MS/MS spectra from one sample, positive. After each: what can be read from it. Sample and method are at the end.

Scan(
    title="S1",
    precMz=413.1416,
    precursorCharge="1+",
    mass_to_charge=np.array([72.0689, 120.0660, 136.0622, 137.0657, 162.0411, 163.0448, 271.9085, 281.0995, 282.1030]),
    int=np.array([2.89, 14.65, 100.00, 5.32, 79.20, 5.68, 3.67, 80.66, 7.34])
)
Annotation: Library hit: N6-Threonylcarbamoyladenosine; C15H20N6O8; [M+H]+; CC(O)C(NC(=O)Nc1ncnc2c1ncn2C1OC(CO)C(O)C1O)C(=O)O. (Nucleosides, nucleotides, and analogues > Purine nucleosides). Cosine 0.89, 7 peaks. Observed at 123 s.
Peaks:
281.0995 C10H13N6O4+ loss of C5H8O4
162.0411 C6H4N5O+
136.0622 C5H6N5+ protonated adenine
120.0660 C4H10NO3+

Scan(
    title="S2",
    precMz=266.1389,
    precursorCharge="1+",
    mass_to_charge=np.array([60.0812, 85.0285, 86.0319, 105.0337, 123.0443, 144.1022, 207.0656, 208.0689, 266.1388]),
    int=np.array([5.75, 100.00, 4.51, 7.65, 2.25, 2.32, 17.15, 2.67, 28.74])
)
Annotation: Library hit: Benzoyl-carnitine; C14H20NO4; [M]+; C[N+](C)(C)CC(CC(=O)O)OC(=O)c1ccccc1. Class: Benzene and substituted derivatives. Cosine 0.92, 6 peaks. Observed at 126 s.
Peaks:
266.1388 precursor
207.0656 C11H11O4+ loss of C3H9N
144.1022 C7H14NO2+ loss of C7H6O2
123.0443 C7H7O2+ loss of C7H13NO2
105.0337 C7H5O+ benzoyl
85.0285 C4H5O2+ acylcarnitine marker
60.0812 C3H10N+ protonated trimethylamine

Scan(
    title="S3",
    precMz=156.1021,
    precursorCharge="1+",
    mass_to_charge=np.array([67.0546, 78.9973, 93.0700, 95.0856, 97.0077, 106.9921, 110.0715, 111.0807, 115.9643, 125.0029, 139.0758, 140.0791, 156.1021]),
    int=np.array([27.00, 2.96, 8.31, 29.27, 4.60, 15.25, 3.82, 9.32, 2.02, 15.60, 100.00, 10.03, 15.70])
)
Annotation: Composition C8H14NO2+; not identified further. (p = 0.98). Observed at 127 s.
Peaks:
156.1021 precursor
139.0758 C8H11O2+ loss of NH3
111.0807 C7H11O+ loss of CH3NO
95.0856 C7H11+ loss of CH3NO2
93.0700 C7H9+ loss of CH5NO2
67.0546 C5H7+ loss of C3H7NO2

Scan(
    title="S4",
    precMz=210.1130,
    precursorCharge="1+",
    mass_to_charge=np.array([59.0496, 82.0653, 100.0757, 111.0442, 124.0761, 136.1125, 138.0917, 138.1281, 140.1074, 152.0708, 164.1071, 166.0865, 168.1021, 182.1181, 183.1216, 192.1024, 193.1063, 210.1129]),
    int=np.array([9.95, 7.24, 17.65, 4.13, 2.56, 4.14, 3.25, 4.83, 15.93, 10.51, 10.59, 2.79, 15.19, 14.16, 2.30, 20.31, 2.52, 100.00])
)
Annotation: Composition C11H16NO3+; not identified further. (p = 0.99). Observed at 127 s.
Peaks:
210.1129 precursor
192.1024 C11H14NO2+ loss of H2O
182.1181 C10H16NO2+ loss of CO
168.1021 C9H14NO2+ loss of C2H2O
166.0865 C9H12NO2+ loss of C2H4O
164.1071 C10H14NO+ loss of CH2O2
152.0708 C8H10NO2+ loss of C3H6O
140.1074 C8H14NO+ loss of C3H2O2
138.1281 C9H16N+ loss of C2O3
138.0917 C8H12NO+ loss of C3H4O2
136.1125 C9H14N+ loss of C2H2O3
124.0761 C7H10NO+ loss of C4H6O2
111.0442 C6H7O2+ loss of C5H9NO
100.0757 C5H10NO+ loss of C6H6O2
82.0653 C5H8N+ loss of C6H8O3
59.0496 C3H7O+ loss of C8H9NO2

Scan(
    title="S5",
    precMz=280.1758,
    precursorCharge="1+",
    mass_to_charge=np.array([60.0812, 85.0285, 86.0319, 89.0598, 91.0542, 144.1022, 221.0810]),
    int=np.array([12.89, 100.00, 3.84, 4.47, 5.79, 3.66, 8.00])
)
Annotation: Ion formula probably C12H26NO6+. (p = 0.73). Observed at 133 s.
Peaks:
91.0542 C7H7+ loss of C5H19NO6
89.0598 C4H9O2+ loss of C8H17NO4
85.0285 C4H5O2+ loss of C8H21NO4
60.0812 C3H10N+

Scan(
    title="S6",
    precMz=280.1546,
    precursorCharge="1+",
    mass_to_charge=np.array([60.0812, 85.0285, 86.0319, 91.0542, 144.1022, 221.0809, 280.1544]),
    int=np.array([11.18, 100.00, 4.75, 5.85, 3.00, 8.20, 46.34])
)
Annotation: Level 2: Phenylacetyl-carnitine | C15H22NO4 | [M]+ | C[N+](C)(C)CC(CC(=O)O)OC(=O)Cc1ccccc1. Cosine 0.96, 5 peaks. Observed at 135 s.
Peaks:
280.1544 precursor
221.0809 C12H13O4+ loss of C3H9N
144.1022 C7H14NO2+ loss of C8H8O2
91.0542 C7H7+ benzyl/tropylium
85.0285 C4H5O2+ acylcarnitine marker
60.0812 C3H10N+ protonated trimethylamine

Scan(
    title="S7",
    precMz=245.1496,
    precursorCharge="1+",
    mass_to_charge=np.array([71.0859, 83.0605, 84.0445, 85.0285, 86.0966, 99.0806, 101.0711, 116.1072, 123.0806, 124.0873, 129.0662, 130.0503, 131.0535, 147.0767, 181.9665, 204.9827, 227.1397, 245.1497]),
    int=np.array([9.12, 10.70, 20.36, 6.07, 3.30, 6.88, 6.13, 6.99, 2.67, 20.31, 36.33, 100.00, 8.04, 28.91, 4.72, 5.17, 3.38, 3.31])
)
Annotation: [M+H]+ of C11H20N2O4; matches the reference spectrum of CCCCCC(=O)NC(CCC(N)=O)C(=O)O. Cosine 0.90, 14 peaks. Observed at 141 s.
Peaks:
245.1497 precursor
227.1397 C11H19N2O3+ loss of H2O
147.0767 C5H11N2O3+ loss of C6H10O
130.0503 C5H8NO3+ loss of C6H13NO
129.0662 C5H9N2O2+ loss of C6H12O2
116.1072 C6H14NO+ loss of C5H7NO3
101.0711 C4H9N2O+ loss of C7H12O3
99.0806 C6H11O+ loss of C5H10N2O3
84.0445 C4H6NO+ loss of C7H15NO3
83.0605 C4H7N2+ loss of C7H14O4
71.0859 C5H11+ loss of C6H10N2O4

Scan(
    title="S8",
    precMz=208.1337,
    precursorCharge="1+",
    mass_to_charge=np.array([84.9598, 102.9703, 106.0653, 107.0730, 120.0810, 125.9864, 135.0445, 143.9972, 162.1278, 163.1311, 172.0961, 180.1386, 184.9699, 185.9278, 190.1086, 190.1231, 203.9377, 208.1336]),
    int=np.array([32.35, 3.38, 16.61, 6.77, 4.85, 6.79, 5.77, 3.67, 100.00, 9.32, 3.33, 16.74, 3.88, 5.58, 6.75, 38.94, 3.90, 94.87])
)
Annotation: Composition C12H18NO2+; not identified further. Class: Pyridines and derivatives. (p = 1.00). Observed at 146 s.
Peaks:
208.1336 precursor
190.1231 C12H16NO+ loss of H2O
180.1386 C11H18NO+ loss of CO
162.1278 C11H16N+ loss of CH2O2
135.0445 C8H7O2+ loss of C4H11N
120.0810 C8H10N+ loss of C4H8O2
106.0653 C7H8N+ loss of C5H10O2

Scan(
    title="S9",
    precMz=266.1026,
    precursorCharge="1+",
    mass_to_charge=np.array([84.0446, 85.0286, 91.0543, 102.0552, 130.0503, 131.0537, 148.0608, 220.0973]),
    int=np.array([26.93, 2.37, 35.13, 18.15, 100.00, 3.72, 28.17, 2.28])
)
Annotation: N-Phenylacetylglutamic acid, C13H15NO5, [M+H]+, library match (level 2). SMILES O=C(O)CCC(NC(=O)Cc1ccccc1)C(=O)O. Class: Organic acids and derivatives / Carboxylic acids and derivatives. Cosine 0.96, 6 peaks. Observed at 148 s.
Peaks:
220.0973 C12H14NO3+ loss of CH2O2
148.0608 C5H10NO4+ loss of C8H6O
130.0503 C5H8NO3+ loss of C8H8O2
102.0552 C4H8NO2+ loss of C9H8O3
91.0543 C7H7+ benzyl/tropylium
85.0286 C4H5O2+ loss of C9H11NO3
84.0446 C4H6NO+ loss of C9H10O4

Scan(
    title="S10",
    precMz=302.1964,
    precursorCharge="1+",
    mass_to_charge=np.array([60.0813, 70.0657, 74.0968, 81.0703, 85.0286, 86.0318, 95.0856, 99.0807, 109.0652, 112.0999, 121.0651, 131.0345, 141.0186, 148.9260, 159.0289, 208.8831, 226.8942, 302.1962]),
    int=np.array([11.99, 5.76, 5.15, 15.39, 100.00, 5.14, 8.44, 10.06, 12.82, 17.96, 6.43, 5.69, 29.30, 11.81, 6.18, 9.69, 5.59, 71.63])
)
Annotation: [M+H]+ of CAR 8:1;O, C15H27NO5 (rule-based lipid annotation). Observed at 149 s.
Peaks:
302.1962 precursor
159.0289 C6H7O5+ loss of C9H21N
141.0186 C6H5O4+ loss of C9H23NO
131.0345 C5H7O4+ loss of C10H21NO
121.0651 C8H9O+ loss of C7H19NO4
109.0652 C7H9O+ loss of C8H19NO4
99.0807 C6H11O+
95.0856 C7H11+
85.0286 C4H5O2+
81.0703 C6H9+
74.0968 C4H12N+
70.0657 C4H8N+
60.0813 C3H10N+

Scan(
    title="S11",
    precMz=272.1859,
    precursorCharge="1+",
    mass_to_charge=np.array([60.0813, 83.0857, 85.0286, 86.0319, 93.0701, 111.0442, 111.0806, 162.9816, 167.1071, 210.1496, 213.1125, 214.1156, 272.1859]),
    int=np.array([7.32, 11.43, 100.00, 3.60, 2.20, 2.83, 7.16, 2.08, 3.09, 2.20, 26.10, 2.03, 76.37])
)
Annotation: acylcarnitine; CAR 7:1; C14H25NO4; [M+H]+. The chain is known only by its carbons and double bonds. Observed at 157 s.
Peaks:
272.1859 precursor
213.1125 C11H17O4+ loss of C3H9N
111.0806 C7H11O+ loss of C7H15NO3
85.0286 C4H5O2+ loss of C10H21NO2
83.0857 C6H11+ loss of C8H15NO4
60.0813 C3H10N+

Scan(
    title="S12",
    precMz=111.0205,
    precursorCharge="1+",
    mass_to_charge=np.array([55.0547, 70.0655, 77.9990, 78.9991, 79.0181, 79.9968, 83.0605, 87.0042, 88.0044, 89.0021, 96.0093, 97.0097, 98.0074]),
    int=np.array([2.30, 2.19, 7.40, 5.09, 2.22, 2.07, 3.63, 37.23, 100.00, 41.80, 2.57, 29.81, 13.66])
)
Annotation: Not annotated. Observed at 157 s.

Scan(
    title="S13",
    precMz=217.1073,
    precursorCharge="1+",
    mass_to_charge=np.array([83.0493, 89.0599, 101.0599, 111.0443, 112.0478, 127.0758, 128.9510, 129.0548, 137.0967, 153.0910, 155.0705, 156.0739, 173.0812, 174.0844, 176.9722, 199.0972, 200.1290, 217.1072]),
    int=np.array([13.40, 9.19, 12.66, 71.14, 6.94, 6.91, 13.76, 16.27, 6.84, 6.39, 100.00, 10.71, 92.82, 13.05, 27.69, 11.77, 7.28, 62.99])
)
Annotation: Composition C10H17O5+; not identified further. (p = 0.99). Observed at 158 s.
Peaks:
217.1072 precursor
199.0972 C10H15O4+ loss of H2O
173.0812 C8H13O4+ loss of C2H4O
155.0705 C8H11O3+ loss of C2H6O2
153.0910 C9H13O2+ loss of CH2O2 + H2O
137.0967 C9H13O+ loss of CH4O4
129.0548 C6H9O3+ loss of C4H8O2
127.0758 C7H11O2+ loss of C3H6O3
111.0443 C6H7O2+ loss of C4H10O3
101.0599 C5H9O2+ loss of C5H8O3
89.0599 C4H9O2+ loss of C6H8O3
83.0493 C5H7O+ loss of C5H10O4

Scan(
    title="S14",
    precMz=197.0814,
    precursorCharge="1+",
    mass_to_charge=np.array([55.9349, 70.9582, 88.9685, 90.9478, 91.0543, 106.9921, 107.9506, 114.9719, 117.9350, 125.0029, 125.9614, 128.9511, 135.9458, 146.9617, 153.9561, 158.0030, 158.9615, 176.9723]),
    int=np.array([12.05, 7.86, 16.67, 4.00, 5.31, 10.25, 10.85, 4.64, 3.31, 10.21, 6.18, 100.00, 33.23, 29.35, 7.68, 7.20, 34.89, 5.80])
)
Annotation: Not annotated. Observed at 160 s.

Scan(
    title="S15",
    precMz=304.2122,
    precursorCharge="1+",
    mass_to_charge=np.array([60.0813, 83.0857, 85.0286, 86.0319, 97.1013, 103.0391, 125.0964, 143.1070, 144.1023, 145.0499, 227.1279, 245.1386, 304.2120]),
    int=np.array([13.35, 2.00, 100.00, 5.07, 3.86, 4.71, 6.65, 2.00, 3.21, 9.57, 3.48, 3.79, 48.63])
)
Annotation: Lipid: CAR 8:0;O (C15H29NO5, [M+H]+). The places of the oxygens and of any double bond are not determined. Observed at 163 s.
Peaks:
304.2120 precursor
145.0499 C6H9O4+ loss of C9H21NO
125.0964 C8H13O+ loss of C7H17NO4
103.0391 C4H7O3+
85.0286 C4H5O2+
60.0813 C3H10N+

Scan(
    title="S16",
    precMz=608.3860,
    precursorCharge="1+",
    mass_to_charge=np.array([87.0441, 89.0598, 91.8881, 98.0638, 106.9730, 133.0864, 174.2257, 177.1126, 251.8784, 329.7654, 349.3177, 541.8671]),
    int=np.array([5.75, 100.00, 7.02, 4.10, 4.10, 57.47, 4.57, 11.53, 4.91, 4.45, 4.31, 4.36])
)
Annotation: HO-PEG13-OH, OCCOCCOCCOCCOCCOCCOCCOCCOCCOCCOCCOCCOCCO; C26H54O14, [M+NH4]+. No standard was run. Class: Organooxygen compounds. (p = 0.95). Observed at 165 s.
Peaks:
177.1126 C8H17O4+
133.0864 C6H13O3+
89.0598 C4H9O2+
87.0441 C4H7O2+
Candidates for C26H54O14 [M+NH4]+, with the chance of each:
HO-PEG13-OH, OCCOCCOCCOCCOCCOCCOCCOCCOCCOCCOCCOCCOCCO (0.95)
something else (0.05)

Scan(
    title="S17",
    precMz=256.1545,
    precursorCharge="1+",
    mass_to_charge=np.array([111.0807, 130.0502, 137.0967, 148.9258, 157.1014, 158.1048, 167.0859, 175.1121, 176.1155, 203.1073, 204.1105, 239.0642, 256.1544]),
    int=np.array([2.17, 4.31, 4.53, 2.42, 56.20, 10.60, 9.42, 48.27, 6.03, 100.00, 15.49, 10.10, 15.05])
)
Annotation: Ion C13H22NO4+, likely [M+NH4]+ of C13H18O4; structure open. (p = 0.96). Observed at 165 s.
Peaks:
256.1544 precursor
203.1073 C13H15O2+ loss of 2 H2O + NH3
175.1121 C12H15O+ loss of CH7NO3
167.0859 C13H11+ loss of H11NO4
157.1014 C12H13+ loss of CH9NO4
137.0967 C9H13O+ loss of C4H9NO3

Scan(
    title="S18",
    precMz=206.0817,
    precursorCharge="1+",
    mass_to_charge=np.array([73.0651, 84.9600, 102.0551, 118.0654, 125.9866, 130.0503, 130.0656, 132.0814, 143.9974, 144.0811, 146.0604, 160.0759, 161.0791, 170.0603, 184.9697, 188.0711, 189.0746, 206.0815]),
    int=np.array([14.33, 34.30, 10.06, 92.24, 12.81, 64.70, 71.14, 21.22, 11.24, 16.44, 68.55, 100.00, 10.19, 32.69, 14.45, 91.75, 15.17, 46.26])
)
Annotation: Formula C11H11NO3, ion [M+H]+. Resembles Indolelactic acid (c12ccccc1c(CC(O)C(=O)O)c[nH]2) but not peak for peak; possibly an isomer. Class: Organoheterocyclic compounds / Indoles and derivatives. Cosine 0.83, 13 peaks. Observed at 167 s.
Peaks:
206.0815 precursor
188.0711 C11H10NO2+ loss of H2O
170.0603 C11H8NO+ loss of 2 H2O
160.0759 C10H10NO+ loss of CH2O2
146.0604 C9H8NO+ loss of C2H4O2
144.0811 C10H10N+ loss of CH2O3
132.0814 C9H10N+ loss of C2H2O3
130.0656 C9H8N+ loss of C2H4O3
118.0654 C8H8N+ loss of C3H4O3

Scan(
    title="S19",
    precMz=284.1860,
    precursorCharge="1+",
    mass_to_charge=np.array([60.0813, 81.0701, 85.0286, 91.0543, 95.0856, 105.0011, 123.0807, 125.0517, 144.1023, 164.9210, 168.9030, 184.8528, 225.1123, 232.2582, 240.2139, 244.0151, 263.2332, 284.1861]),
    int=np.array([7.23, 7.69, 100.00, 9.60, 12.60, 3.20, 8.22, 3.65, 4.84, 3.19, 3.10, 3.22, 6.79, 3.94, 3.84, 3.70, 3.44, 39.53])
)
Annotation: Level 3: CAR 8:2 | C15H25NO4 | [M+H]+. Observed at 167 s.
Peaks:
284.1861 precursor
225.1123 C12H17O4+ loss of C3H9N
144.1023 C7H14NO2+ loss of C8H12O2
123.0807 C8H11O+ loss of C7H15NO3
95.0856 C7H11+ loss of C8H15NO4
91.0543 C7H7+ loss of C8H19NO4
85.0286 C4H5O2+ loss of C11H21NO2
81.0701 C6H9+
60.0813 C3H10N+

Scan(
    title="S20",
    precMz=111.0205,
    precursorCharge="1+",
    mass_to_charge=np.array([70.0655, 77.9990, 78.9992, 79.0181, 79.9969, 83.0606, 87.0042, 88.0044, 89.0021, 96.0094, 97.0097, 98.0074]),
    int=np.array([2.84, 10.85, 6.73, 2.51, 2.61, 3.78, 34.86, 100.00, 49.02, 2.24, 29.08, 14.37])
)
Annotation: Unassigned. Observed at 168 s.

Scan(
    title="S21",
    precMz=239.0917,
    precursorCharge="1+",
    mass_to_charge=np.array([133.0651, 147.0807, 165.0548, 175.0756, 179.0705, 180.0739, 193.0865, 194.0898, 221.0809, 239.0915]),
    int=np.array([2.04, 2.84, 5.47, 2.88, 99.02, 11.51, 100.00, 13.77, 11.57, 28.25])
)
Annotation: Composition C12H15O5+; not identified further. (p = 1.00). Observed at 169 s.
Peaks:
239.0915 precursor
221.0809 C12H13O4+ loss of H2O
193.0865 C11H13O3+ loss of CH2O2
179.0705 C10H11O3+ loss of C2H4O2
165.0548 C9H9O3+ loss of C3H6O2

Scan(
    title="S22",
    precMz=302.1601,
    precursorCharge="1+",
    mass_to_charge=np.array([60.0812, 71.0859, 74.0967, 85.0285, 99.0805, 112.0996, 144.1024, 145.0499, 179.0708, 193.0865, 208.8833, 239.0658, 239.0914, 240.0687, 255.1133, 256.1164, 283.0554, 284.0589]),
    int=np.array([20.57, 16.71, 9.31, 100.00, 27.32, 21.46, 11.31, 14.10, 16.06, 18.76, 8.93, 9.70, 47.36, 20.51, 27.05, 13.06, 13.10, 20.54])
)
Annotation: acylcarnitine; CAR 7:2;O2; C14H23NO6; [M+H]+. The places of the oxygens and of any double bond are not determined. Observed at 170 s.
Peaks:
239.0914 C12H15O5+ loss of C2H9NO
193.0865 C11H13O3+ loss of C3H11NO3
145.0499 C6H9O4+ loss of C8H15NO2
144.1024 C7H14NO2+ loss of C7H10O4
99.0805 C6H11O+
85.0285 C4H5O2+
74.0967 C4H12N+
71.0859 C5H11+
60.0812 C3H10N+

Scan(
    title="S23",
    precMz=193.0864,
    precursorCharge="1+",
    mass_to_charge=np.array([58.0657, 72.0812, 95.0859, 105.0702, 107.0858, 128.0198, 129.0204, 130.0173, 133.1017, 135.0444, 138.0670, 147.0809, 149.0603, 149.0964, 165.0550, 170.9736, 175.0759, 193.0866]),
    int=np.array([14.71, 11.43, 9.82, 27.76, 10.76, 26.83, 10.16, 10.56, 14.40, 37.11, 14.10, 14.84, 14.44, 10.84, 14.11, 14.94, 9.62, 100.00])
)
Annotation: Composition C11H13O3+; not identified further. May be an in-source fragment. (p = 0.99). Observed at 170 s.
Peaks:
193.0866 precursor
175.0759 C11H11O2+ loss of H2O
165.0550 C9H9O3+ loss of C2H4
149.0964 C10H13O+ loss of CO2
149.0603 C9H9O2+ loss of C2H4O
147.0809 C10H11O+ loss of CH2O2
138.0670 C8H10O2+•
135.0444 C8H7O2+ loss of C3H6O
107.0858 C8H11+ loss of C3H2O3
105.0702 C8H9+ loss of C3H4O3
95.0859 C7H11+ loss of C4H2O3

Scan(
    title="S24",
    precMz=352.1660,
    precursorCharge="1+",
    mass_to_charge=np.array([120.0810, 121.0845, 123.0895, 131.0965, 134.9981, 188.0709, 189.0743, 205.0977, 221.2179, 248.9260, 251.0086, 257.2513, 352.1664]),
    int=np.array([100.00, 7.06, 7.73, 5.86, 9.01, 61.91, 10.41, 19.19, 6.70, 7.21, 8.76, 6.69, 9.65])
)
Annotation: [M+H]+ of C20H21N3O3: H-phe-trp-oh, NC(Cc1ccccc1)C(=O)NC(Cc1c[nH]c2ccccc12)C(=O)O, or an isomer much like it. Class: Carboxylic acids and derivatives. (p = 0.95). Observed at 172 s.
Peaks:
352.1664 precursor
205.0977 C11H13N2O2+ loss of C9H9NO
188.0709 C11H10NO2+ loss of C9H12N2O
120.0810 C8H10N+
Candidates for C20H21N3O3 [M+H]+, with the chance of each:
H-phe-trp-oh, NC(Cc1ccccc1)C(=O)NC(Cc1c[nH]c2ccccc12)C(=O)O (0.95)
something else (0.05)

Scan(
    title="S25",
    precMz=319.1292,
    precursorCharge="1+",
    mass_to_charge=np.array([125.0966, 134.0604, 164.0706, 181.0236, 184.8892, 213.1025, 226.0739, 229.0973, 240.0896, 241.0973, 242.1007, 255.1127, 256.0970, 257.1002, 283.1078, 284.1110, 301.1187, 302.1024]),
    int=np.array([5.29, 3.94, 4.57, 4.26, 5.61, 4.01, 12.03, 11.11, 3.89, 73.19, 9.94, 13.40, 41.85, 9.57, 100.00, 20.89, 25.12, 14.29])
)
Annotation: Ion C16H19N2O5+, likely [M+H]+ of C16H18N2O5; structure open. (p = 0.98). Observed at 173 s.
Peaks:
302.1024 C16H16NO5+ loss of NH3
301.1187 C16H17N2O4+ loss of H2O
283.1078 C16H15N2O3+ loss of 2 H2O
256.0970 C15H14NO3+ loss of CH5NO2
255.1127 C15H15N2O2+ loss of CH2O2 + H2O
241.0973 C14H13N2O2+ loss of C2H6O3
229.0973 C13H13N2O2+ loss of C3H6O3
226.0739 C13H10N2O2+•
213.1025 C13H13N2O+ loss of C3H6O4
164.0706 C9H10NO2+ loss of C7H9NO3
125.0966 C8H13O+ loss of C8H6N2O4
Candidates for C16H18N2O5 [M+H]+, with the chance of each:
C=CC1=C(C)C(=O)NC1(O)C=C1NC(=O)C(CCC(=O)O)=C1C (0.19)
C=CC1=C(C)C(=O)NC1=CC1(O)NC(=O)C(CCC(=O)O)=C1C (0.08)
C=CC1=C(C)C(O)(C=C2NC(=O)C(CCC(=O)O)=C2C)NC1=O (0.06)
something else (0.67)

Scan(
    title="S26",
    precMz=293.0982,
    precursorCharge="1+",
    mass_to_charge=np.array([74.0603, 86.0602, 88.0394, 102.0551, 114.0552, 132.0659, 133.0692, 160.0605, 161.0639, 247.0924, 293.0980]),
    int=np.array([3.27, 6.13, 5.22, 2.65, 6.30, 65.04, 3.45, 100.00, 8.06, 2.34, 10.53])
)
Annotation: Level 2: EDTA | C10H16N2O8 | [M+H]+ | O=C(O)CN(CCN(CC(=O)O)CC(=O)O)CC(=O)O. Belongs to Carboxylic acids and derivatives. Observed at 176 s.
Peaks:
293.0980 precursor
247.0924 C9H15N2O6+ loss of CH2O2
160.0605 C6H10NO4+ loss of C4H7NO4
132.0659 C5H10NO3+ loss of C5H7NO5
114.0552 C5H8NO2+ loss of C5H9NO6
102.0551 C4H8NO2+ loss of C6H9NO6
88.0394 C3H6NO2+
86.0602 C4H8NO+
74.0603 C3H8NO+

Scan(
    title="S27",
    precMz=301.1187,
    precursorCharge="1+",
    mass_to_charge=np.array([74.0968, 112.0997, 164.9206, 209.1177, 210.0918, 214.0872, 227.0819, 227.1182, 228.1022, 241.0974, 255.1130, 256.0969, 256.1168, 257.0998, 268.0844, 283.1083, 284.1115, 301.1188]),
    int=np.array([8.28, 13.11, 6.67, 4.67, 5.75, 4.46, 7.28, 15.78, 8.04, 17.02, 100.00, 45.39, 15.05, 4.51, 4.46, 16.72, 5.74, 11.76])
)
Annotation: Ion C16H17N2O4+, likely [M+H]+ of C16H16N2O4; structure open. (p = 0.87). Observed at 179 s.
Peaks:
301.1188 precursor
283.1083 C16H15N2O3+ loss of H2O
256.0969 C15H14NO3+ loss of CH3NO
255.1130 C15H15N2O2+ loss of CH2O2
241.0974 C14H13N2O2+ loss of C2H4O2
228.1022 C14H14NO2+ loss of C2H3NO2
227.1182 C14H15N2O+ loss of C2H2O3
227.0819 C13H11N2O2+ loss of C3H6O2
214.0872 C13H12NO2+ loss of C3H5NO2
210.0918 C14H12NO+ loss of C2H5NO3
Candidates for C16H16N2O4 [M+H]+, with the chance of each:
CCc1cc(=O)n(C)c2c1C(=O)C1=C(NC(O)C=C1C)C2=O (0.07)
CCN1C2=C(C(=O)c3c(C)cc(=O)[nH]c3C2=O)C(C)=CC1O (0.04)
something else (0.89)

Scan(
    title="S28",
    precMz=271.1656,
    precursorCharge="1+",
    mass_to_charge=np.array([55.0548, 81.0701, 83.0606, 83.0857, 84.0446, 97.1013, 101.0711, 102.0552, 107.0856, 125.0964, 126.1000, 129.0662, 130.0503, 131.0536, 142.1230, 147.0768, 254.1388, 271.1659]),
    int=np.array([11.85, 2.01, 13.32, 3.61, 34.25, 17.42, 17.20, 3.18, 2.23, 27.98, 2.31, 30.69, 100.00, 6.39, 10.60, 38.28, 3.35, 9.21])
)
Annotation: Ion C13H23N2O4+, likely [M+H]+ of C13H22N2O4; structure open. Class: Carboxylic acids and derivatives. (p = 0.92). Observed at 181 s.
Peaks:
271.1659 precursor
147.0768 C5H11N2O3+ loss of C8H12O
142.1230 C8H16NO+ loss of C5H7NO3
130.0503 C5H8NO3+ loss of C8H15NO
129.0662 C5H9N2O2+ loss of C8H14O2
125.0964 C8H13O+ loss of C5H10N2O3
101.0711 C4H9N2O+ loss of C9H14O3
97.1013 C7H13+ loss of C6H10N2O4
84.0446 C4H6NO+ loss of C9H17NO3
83.0606 C4H7N2+ loss of C9H16O4
55.0548 C4H7+

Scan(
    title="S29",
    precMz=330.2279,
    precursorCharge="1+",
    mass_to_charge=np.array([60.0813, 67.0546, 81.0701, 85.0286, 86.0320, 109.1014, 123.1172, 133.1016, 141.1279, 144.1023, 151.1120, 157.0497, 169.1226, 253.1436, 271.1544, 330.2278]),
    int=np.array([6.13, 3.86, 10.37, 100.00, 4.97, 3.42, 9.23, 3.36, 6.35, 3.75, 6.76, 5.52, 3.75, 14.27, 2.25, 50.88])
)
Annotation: Level 3: CAR 10:1;O | C17H31NO5 | [M+H]+. Observed at 182 s.
Peaks:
330.2278 precursor
253.1436 C14H21O4+ loss of C3H11NO
157.0497 C7H9O4+ loss of C10H23NO
151.1120 C10H15O+ loss of C7H17NO4
141.1279 C9H17O+ loss of C8H15NO4
123.1172 C9H15+
85.0286 C4H5O2+
81.0701 C6H9+
60.0813 C3H10N+

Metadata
Species: Homo sapiens
Mass spectrometer: Q Exactive
Study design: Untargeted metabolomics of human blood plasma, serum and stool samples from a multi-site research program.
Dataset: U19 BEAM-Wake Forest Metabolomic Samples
Keywords: Serum, Plasma, Fecal
